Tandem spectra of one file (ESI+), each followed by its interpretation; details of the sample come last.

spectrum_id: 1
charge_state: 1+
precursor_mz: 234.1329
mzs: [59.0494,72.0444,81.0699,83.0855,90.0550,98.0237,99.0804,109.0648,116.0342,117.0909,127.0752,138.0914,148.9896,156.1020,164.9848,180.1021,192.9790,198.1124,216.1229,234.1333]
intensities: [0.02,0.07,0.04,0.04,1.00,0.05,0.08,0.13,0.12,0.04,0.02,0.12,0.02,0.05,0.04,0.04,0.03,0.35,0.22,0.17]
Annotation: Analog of pantothenic acid (CC(C)(CO)C(O)C(=O)NCCC(=O)O); mass difference +14.0157, +CH2. Likely C10H19NO5, observed as [M+H]+. The link is tentative. Eluted at 167 s.
Peak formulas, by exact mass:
  59.0494: C3H7O+
  72.0444: C3H6NO+
  81.0699: C6H9+
  83.0855: C6H11+
  90.0550: C3H8NO2+
  98.0237: C4H4NO2+
  99.0804: C6H11O+
  109.0648: C7H9O+
  116.0342: C4H6NO3+
  117.0909: C6H13O2+
  127.0752: C7H11O2+
  138.0914: C8H12NO+ (C2H8O4 lost)
  156.1020: C8H14NO2+ (C2H6O3 lost)
  198.1124: C10H16NO3+ (2 H2O lost)
  216.1229: C10H18NO4+ (H2O lost)
  234.1333: C10H20NO5+ (precursor)

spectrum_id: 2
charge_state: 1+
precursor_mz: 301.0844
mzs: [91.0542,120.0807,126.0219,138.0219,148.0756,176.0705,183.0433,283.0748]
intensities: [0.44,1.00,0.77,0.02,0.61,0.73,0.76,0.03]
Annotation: Likely formula C12H16N2O5S ([M+H]+, ion C12H17N2O5S+). Class: Carboxylic acids and derivatives. Eluted at 167 s.
Possible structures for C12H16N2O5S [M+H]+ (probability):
  O=C(CNC(=O)Cc1ccccc1)NCCS(=O)(=O)O (in silico): 0.21
  something else: 0.79
Peak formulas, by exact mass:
  91.0542: C7H7+
  120.0807: C8H10N+
  126.0219: C2H8NO3S+
  148.0756: C9H10NO+
  176.0705: C10H10NO2+
  183.0433: C4H11N2O4S+

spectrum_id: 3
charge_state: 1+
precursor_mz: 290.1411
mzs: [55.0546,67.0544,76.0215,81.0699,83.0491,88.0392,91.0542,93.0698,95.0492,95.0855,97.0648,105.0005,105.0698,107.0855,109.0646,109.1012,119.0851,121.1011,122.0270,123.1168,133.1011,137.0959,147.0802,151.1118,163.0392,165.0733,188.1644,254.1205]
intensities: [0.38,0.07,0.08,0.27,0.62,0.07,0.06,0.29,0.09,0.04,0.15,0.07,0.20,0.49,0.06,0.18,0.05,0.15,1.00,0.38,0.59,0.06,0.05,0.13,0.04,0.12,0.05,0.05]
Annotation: Likely formula C13H23NO4S ([M+H]+, ion C13H24NO4S+). Class: Carboxylic acids and derivatives. Eluted at 168 s.
Peak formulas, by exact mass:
  55.0546: C4H7+
  67.0544: C5H7+
  76.0215: C2H6NS+
  81.0699: C6H9+
  83.0491: C5H7O+
  88.0392: C3H6NO2+
  91.0542: C7H7+
  93.0698: C7H9+
  95.0492: C6H7O+
  95.0855: C7H11+
  97.0648: C6H9O+
  105.0005: C3H5O2S+
  105.0698: C8H9+
  107.0855: C8H11+
  109.0646: C7H9O+
  109.1012: C8H13+
  119.0851: C9H11+
  121.1011: C9H13+
  122.0270: C3H8NO2S+
  123.1168: C9H15+
  133.1011: C10H13+
  137.0959: C9H13O+
  147.0802: C10H11O+
  151.1118: C10H15O+
  165.0733: C10H13S+
  188.1644: C10H22NO2+
  254.1205: C13H20NO2S+ (2 H2O lost)

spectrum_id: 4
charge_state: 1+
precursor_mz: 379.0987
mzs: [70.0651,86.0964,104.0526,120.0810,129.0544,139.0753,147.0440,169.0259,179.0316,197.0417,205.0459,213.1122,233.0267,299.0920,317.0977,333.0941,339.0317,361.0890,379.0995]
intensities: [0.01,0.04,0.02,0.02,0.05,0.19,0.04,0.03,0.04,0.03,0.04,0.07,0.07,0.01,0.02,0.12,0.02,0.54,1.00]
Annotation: Likely formula C16H20O9 ([M+Na]+, ion C16H20NaO9+). Class: Organooxygen compounds. Eluted at 169 s.
Peak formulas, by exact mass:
  129.0544: C6H9O3+
  139.0753: C8H11O2+
  147.0440: C9H7O2+
  169.0259: C9H6NaO2+
  179.0316: C7H8NaO4+
  197.0417: C7H10NaO5+
  213.1122: C11H17O4+
  233.0267: C6H10NaO8+
  333.0941: C15H18NaO7+ (CH2O2 lost)
  361.0890: C16H18NaO8+ (H2O lost)
  379.0995: C16H20NaO9+ (precursor)

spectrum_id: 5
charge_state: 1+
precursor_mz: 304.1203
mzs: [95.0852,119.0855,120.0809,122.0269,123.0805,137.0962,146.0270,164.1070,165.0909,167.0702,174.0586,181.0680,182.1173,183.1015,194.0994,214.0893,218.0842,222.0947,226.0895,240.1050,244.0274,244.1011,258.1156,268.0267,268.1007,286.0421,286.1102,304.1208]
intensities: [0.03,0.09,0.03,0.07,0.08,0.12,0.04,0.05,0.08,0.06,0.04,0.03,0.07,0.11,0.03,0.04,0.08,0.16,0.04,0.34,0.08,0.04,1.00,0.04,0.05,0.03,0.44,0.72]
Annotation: Ion formula C13H22NO5S+; adduct and structure open. Eluted at 170 s.
Peak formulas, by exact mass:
  119.0855: C9H11+
  122.0269: C3H8NO2S+
  123.0805: C8H11O+
  137.0962: C9H13O+
  164.1070: C10H14NO+
  165.0909: C10H13O2+
  167.0702: C9H11O3+
  182.1173: C10H16NO2+
  183.1015: C10H15O3+
  218.0842: C9H16NO3S+ (C4H6O2 lost)
  222.0947: C12H16NOS+ (CH6O4 lost)
  226.0895: C11H16NO2S+ (C2H6O3 lost)
  240.1050: C12H18NO2S+ (CH2O2 + H2O lost)
  258.1156: C12H20NO3S+ (CH2O2 lost)
  268.1007: C13H18NO3S+ (2 H2O lost)
  286.1102: C13H20NO4S+ (H2O lost)
  304.1208: C13H22NO5S+ (precursor)

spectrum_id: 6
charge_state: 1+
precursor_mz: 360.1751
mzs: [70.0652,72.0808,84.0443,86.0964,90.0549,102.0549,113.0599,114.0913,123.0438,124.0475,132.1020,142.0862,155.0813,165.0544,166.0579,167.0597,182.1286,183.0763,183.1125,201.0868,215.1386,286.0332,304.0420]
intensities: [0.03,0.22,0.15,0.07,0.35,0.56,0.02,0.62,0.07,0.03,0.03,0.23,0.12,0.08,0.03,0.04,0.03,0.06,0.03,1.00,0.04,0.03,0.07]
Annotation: Likely formula C15H25N3O7 ([M+H]+, ion C15H26N3O7+). Eluted at 170 s.
Possible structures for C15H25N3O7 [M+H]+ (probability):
  CC(=O)NC(C(=O)NC(CCC(=O)O)C(=O)NC(C)C(=O)O)C(C)C (in silico): 0.14
  something else: 0.86
Peak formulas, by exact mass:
  72.0808: C4H10N+
  84.0443: C4H6NO+
  86.0964: C5H12N+
  90.0549: C3H8NO2+
  102.0549: C4H8NO2+
  114.0913: C6H12NO+
  123.0438: C7H7O2+
  142.0862: C7H12NO2+
  155.0813: C7H11N2O2+
  165.0544: C9H9O3+
  183.0763: C8H11N2O3+
  201.0868: C8H13N2O4+
  215.1386: C10H19N2O3+

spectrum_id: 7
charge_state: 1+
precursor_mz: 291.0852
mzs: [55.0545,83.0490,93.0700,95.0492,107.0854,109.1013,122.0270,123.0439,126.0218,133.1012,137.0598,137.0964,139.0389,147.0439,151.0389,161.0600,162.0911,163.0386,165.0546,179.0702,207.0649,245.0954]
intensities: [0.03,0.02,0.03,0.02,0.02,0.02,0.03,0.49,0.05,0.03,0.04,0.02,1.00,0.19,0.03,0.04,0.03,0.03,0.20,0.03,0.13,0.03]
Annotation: epicatechin, C15H14O6, [M+H]+, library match (level 2). SMILES Oc1cc(O)c2c(c1)OC(c1ccc(O)c(O)c1)C(O)C2 The spectrum does not separate it from 3`,4,4`,5,7-Pentahydroxyflavan (Oc1cc(O)c2c(c1)OC(c1ccc(O)c(O)c1)CC2O). Compound class: Flavonoids. Eluted at 171 s.
Peak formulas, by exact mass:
  95.0492: C6H7O+
  123.0439: C7H7O2+
  137.0598: C8H9O2+
  139.0389: C7H7O3+
  147.0439: C9H7O2+
  151.0389: C8H7O3+
  161.0600: C10H9O2+
  163.0386: C9H7O3+
  165.0546: C9H9O3+
  179.0702: C10H11O3+
  207.0649: C11H11O4+ (C4H4O2 lost)

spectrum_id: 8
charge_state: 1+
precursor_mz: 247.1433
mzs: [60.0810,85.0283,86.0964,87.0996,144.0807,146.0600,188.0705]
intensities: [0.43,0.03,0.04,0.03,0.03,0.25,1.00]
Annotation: Ion formula C14H19N2O2+; adduct and structure open. Class: Carboxylic acids and derivatives. Eluted at 172 s.
Peak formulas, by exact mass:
  60.0810: C3H10N+
  86.0964: C5H12N+
  146.0600: C9H8NO+
  188.0705: C11H10NO2+ (C3H9N lost)

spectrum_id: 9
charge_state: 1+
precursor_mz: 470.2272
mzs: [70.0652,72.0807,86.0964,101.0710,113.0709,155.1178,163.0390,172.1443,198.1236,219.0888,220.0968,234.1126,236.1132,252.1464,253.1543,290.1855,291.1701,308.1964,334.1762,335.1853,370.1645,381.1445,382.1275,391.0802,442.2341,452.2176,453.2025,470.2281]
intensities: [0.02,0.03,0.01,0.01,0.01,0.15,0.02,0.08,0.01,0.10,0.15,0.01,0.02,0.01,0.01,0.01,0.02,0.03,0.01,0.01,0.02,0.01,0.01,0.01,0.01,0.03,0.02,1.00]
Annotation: Likely formula C25H31N3O6 ([M+H]+, ion C25H32N3O6+). Eluted at 173 s.
Peak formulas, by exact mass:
  70.0652: C4H8N+
  72.0807: C4H10N+
  86.0964: C5H12N+
  101.0710: C4H9N2O+
  113.0709: C5H9N2O+
  155.1178: C8H15N2O+
  163.0390: C9H7O3+
  172.1443: C8H18N3O+
  198.1236: C9H16N3O2+
  219.0888: C12H13NO3+•
  220.0968: C12H14NO3+
  234.1126: C13H16NO3+
  236.1132: C9H18NO6+
  253.1543: C13H21N2O3+
  290.1855: C16H24N3O2+
  291.1701: C16H23N2O3+
  308.1964: C16H26N3O3+
  334.1762: C17H24N3O4+
  335.1853: C19H27O5+
  370.1645: C21H24NO5+
  381.1445: C21H21N2O5+ (C4H11NO lost)
  382.1275: C21H20NO6+ (C4H12N2 lost)
  442.2341: C24H32N3O5+ (CO lost)
  452.2176: C25H30N3O5+ (H2O lost)
  453.2025: C25H29N2O6+ (NH3 lost)
  470.2281: C25H32N3O6+ (precursor)

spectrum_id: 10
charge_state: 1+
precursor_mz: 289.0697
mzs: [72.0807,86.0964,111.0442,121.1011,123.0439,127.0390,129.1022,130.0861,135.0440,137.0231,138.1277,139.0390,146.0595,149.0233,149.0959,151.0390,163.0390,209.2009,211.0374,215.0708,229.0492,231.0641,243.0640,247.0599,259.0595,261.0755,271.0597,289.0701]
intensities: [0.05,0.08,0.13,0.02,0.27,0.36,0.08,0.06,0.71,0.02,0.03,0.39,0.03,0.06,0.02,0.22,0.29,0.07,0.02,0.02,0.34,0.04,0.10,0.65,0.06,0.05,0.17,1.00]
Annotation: Level 4: C15H12O6 | [M+H]+. Eluted at 175 s.
Peak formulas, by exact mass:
  111.0442: C6H7O2+
  123.0439: C7H7O2+
  127.0390: C6H7O3+
  135.0440: C8H7O2+
  139.0390: C7H7O3+
  149.0233: C8H5O3+
  151.0390: C8H7O3+
  163.0390: C9H7O3+
  229.0492: C13H9O4+ (C2H4O2 lost)
  231.0641: C13H11O4+ (C2H2O2 lost)
  247.0599: C13H11O5+ (C2H2O lost)
  259.0595: C14H11O5+ (CH2O lost)
  261.0755: C14H13O5+ (CO lost)
  271.0597: C15H11O5+ (H2O lost)
  289.0701: C15H13O6+ (precursor)

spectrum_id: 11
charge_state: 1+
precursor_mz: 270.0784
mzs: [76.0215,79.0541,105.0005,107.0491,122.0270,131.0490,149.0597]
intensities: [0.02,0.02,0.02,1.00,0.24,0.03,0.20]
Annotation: Likely formula C12H15NO4S ([M+H]+, ion C12H16NO4S+). Class: Carboxylic acids and derivatives. Eluted at 176 s.
Possible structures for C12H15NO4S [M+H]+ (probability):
  NC(CSC(CC(=O)O)c1ccccc1)C(=O)O (in silico): 0.21
  something else: 0.79
Peak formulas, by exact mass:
  107.0491: C7H7O+
  122.0270: C3H8NO2S+
  149.0597: C9H9O2+

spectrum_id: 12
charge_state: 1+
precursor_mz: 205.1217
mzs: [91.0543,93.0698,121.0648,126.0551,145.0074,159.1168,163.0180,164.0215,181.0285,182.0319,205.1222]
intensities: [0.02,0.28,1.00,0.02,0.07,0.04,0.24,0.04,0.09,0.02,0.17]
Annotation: Ion formula C13H17O2+; adduct and structure open. Eluted at 176 s.
Peak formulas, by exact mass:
  93.0698: C7H9+
  121.0648: C8H9O+ (C5H8O lost)
  159.1168: C12H15+ (CH2O2 lost)
  205.1222: C13H17O2+ (precursor)

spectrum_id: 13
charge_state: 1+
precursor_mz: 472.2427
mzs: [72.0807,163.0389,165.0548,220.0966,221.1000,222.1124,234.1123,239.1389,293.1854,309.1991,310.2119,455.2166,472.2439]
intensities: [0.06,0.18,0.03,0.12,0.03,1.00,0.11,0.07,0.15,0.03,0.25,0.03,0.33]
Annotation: Ion formula C25H34N3O6+; adduct and structure open. Class: Phenols. Eluted at 179 s.
Peak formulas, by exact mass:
  72.0807: C4H10N+
  163.0389: C9H7O3+
  220.0966: C12H14NO3+
  222.1124: C12H16NO3+
  234.1123: C13H16NO3+
  239.1389: C12H19N2O3+
  293.1854: C16H25N2O3+
  310.2119: C16H28N3O3+
  472.2439: C25H34N3O6+ (precursor)

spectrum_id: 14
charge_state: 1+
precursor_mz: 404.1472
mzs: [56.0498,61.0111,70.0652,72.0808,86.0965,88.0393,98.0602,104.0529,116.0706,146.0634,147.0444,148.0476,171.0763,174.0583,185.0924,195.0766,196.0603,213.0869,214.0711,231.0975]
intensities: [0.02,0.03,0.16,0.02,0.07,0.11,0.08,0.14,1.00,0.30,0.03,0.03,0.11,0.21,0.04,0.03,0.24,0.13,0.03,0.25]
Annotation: Likely formula C16H25N3O7S ([M+H]+, ion C16H26N3O7S+). Eluted at 181 s.
Possible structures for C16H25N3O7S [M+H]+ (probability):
  CSCCC(NC(C)=O)C(=O)NC(CC(=O)O)C(=O)N1CCCC1C(=O)O (in silico): 0.22
  something else: 0.78
Peak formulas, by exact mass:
  70.0652: C4H8N+
  86.0965: C5H12N+
  88.0393: C3H6NO2+
  98.0602: C5H8NO+
  104.0529: C4H10NS+
  116.0706: C5H10NO2+
  146.0634: C6H12NOS+
  171.0763: C7H11N2O3+
  174.0583: C7H12NO2S+
  185.0924: C8H13N2O3+
  196.0603: C9H10NO4+
  213.0869: C9H13N2O4+
  231.0975: C9H15N2O5+

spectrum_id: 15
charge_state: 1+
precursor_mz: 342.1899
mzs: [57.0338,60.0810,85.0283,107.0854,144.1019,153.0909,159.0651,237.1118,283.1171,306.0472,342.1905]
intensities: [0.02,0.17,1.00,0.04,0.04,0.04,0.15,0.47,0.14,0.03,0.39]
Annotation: acylcarnitine; CAR 10:3;O2; C17H27NO6; [M+H]+. The places of the oxygens and of any double bond are not determined. Eluted at 181 s.
Peak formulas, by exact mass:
  60.0810: C3H10N+
  85.0283: C4H5O2+
  159.0651: C7H11O4+
  237.1118: C13H17O4+
  283.1171: C14H19O6+ (C3H9N lost)
  342.1905: C17H28NO6+ (precursor)

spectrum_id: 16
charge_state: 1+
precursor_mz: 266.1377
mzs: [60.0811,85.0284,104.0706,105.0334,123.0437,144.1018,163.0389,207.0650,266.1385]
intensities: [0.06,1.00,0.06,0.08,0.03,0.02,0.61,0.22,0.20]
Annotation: Tentative: Benzoyl-carnitine (C14H20NO4, [M]+), C[N+](C)(C)CC(CC(=O)O)OC(=O)c1ccccc1, or a close isomer. Belongs to Benzene and substituted derivatives. Eluted at 182 s.
Peak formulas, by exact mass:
  60.0811: C3H10N+
  85.0284: C4H5O2+
  105.0334: C7H5O+
  123.0437: C7H7O2+
  144.1018: C7H14NO2+
  207.0650: C11H11O4+ (C3H9N lost)
  266.1385: C14H20NO4+ (precursor)

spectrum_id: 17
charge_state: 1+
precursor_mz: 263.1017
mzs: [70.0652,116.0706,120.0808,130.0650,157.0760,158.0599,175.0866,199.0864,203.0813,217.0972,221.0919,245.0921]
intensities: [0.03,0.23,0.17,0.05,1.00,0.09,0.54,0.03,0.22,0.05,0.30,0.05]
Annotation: Likely formula C13H14N2O4 ([M+H]+, ion C13H15N2O4+). Eluted at 182 s.
Possible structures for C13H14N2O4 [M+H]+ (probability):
  CC(=O)N1C(C(=O)O)CC2(O)c3ccccc3NC12: 0.40
  2-acetamido-3-(2-oxo-1,3-dihydroindol-3-yl)propanoic acid, CC(=O)NC(CC1C(=O)Nc2ccccc21)C(=O)O: 0.16
  something else: 0.44
Peak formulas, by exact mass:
  116.0706: C5H10NO2+
  120.0808: C8H10N+
  130.0650: C9H8N+
  157.0760: C10H9N2+
  158.0599: C10H8NO+
  175.0866: C10H11N2O+ (C3H4O3 lost)
  203.0813: C11H11N2O2+ (C2H4O2 lost)
  217.0972: C12H13N2O2+ (CH2O2 lost)
  221.0919: C11H13N2O3+ (C2H2O lost)
  245.0921: C13H13N2O3+ (H2O lost)

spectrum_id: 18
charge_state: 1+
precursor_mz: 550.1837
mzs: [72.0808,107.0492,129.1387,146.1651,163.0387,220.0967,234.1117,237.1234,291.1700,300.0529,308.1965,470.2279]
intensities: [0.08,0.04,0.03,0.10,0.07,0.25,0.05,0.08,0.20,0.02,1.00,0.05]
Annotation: Likely formula C25H31N3O9S ([M+H]+, ion C25H32N3O9S+). Eluted at 184 s.
Possible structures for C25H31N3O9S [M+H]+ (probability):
  O=C(C=Cc1ccc(O)c(O)c1)NCCCCNCCCNC(=O)C=Cc1ccc(O)c(OS(=O)(=O)O)c1 (in silico): 0.07
  O=C(C=Cc1ccc(O)c(OS(=O)(=O)O)c1)NCCCCNCCCNC(=O)C=Cc1ccc(O)c(O)c1 (in silico): 0.07
  O=C(C=Cc1ccc(O)c(O)c1)NCCCCNCCCNC(=O)C=Cc1ccc(OS(=O)(=O)O)c(O)c1 (in silico): 0.05
  NCCCCN(CCCNC(=O)C=Cc1ccc(O)c(O)c1)C(=O)C=Cc1ccc(O)c(OS(=O)(=O)O)c1 (in silico): 0.03
  something else: 0.78
Peak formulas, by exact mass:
  72.0808: C4H10N+
  146.1651: C7H20N3+
  163.0387: C9H7O3+
  220.0967: C12H14NO3+
  234.1117: C13H16NO3+
  237.1234: C12H17N2O3+
  291.1700: C16H23N2O3+
  308.1965: C16H26N3O3+
  470.2279: C25H32N3O6+ (SO3 lost)

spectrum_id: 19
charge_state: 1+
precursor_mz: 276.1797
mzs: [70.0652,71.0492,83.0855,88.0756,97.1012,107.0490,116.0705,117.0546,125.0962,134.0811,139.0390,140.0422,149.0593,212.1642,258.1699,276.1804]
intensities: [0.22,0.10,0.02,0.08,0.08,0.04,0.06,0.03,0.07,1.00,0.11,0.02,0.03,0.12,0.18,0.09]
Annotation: Likely formula C13H25NO5 ([M+H]+, ion C13H26NO5+). Eluted at 185 s.
Peak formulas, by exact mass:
  70.0652: C4H8N+
  71.0492: C4H7O+
  88.0756: C4H10NO+
  97.1012: C7H13+
  107.0490: C7H7O+
  116.0705: C5H10NO2+
  125.0962: C8H13O+
  134.0811: C5H12NO3+
  139.0390: C7H7O3+
  212.1642: C12H22NO2+ (CH2O2 + H2O lost)
  258.1699: C13H24NO4+ (H2O lost)
  276.1804: C13H26NO5+ (precursor)

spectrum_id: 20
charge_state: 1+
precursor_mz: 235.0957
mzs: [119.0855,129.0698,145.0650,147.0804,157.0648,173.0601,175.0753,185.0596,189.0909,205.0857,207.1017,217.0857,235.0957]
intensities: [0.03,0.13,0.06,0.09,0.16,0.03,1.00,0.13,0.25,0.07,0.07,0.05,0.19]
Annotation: Ion formula C13H15O4+; adduct and structure open. Eluted at 185 s.
Peak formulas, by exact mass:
  129.0698: C10H9+
  145.0650: C10H9O+ (C3H6O3 lost)
  147.0804: C10H11O+ (C3H4O3 lost)
  157.0648: C11H9O+ (C2H6O3 lost)
  175.0753: C11H11O2+ (C2H4O2 lost)
  185.0596: C12H9O2+ (CH6O2 lost)
  189.0909: C12H13O2+ (CH2O2 lost)
  205.0857: C12H13O3+ (CH2O lost)
  207.1017: C12H15O3+ (CO lost)
  217.0857: C13H13O3+ (H2O lost)
  235.0957: C13H15O4+ (precursor)

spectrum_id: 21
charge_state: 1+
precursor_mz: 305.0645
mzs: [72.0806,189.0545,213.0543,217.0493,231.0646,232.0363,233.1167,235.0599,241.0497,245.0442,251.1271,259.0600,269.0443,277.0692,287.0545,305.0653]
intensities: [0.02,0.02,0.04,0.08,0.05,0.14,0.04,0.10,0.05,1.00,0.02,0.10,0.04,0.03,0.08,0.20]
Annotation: Ion formula C15H13O7+; adduct and structure open. Eluted at 186 s.
Peak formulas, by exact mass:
  217.0493: C12H9O4+ (C3H4O3 lost)
  231.0646: C13H11O4+ (C2H2O3 lost)
  232.0363: C12H8O5+•
  235.0599: C12H11O5+ (C3H2O2 lost)
  241.0497: C14H9O4+ (CH2O2 + H2O lost)
  245.0442: C13H9O5+ (C2H4O2 lost)
  259.0600: C14H11O5+ (CH2O2 lost)
  287.0545: C15H11O6+ (H2O lost)
  305.0653: C15H13O7+ (precursor)

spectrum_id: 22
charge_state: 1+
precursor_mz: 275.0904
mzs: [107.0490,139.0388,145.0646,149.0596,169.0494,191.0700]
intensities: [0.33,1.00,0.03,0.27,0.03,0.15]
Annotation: [M+H]+, C15H14O5, Oc1ccc(C2Oc3cc(O)cc(O)c3CC2O)cc1, Afzelechin [level 2]. Eluted at 187 s.
Peak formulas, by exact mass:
  107.0490: C7H7O+ hydroxybenzyl
  139.0388: C7H7O3+
  145.0646: C10H9O+
  149.0596: C9H9O2+
  169.0494: C8H9O4+
  191.0700: C11H11O3+ (C4H4O2 lost)

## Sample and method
Organism or sample type: Ursus arctos
MS platform: Q Exactive
Preparation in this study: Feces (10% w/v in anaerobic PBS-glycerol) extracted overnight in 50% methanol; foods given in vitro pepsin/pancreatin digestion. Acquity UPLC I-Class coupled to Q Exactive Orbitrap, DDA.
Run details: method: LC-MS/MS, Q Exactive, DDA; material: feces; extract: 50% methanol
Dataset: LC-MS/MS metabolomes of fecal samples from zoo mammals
Keywords: Feces
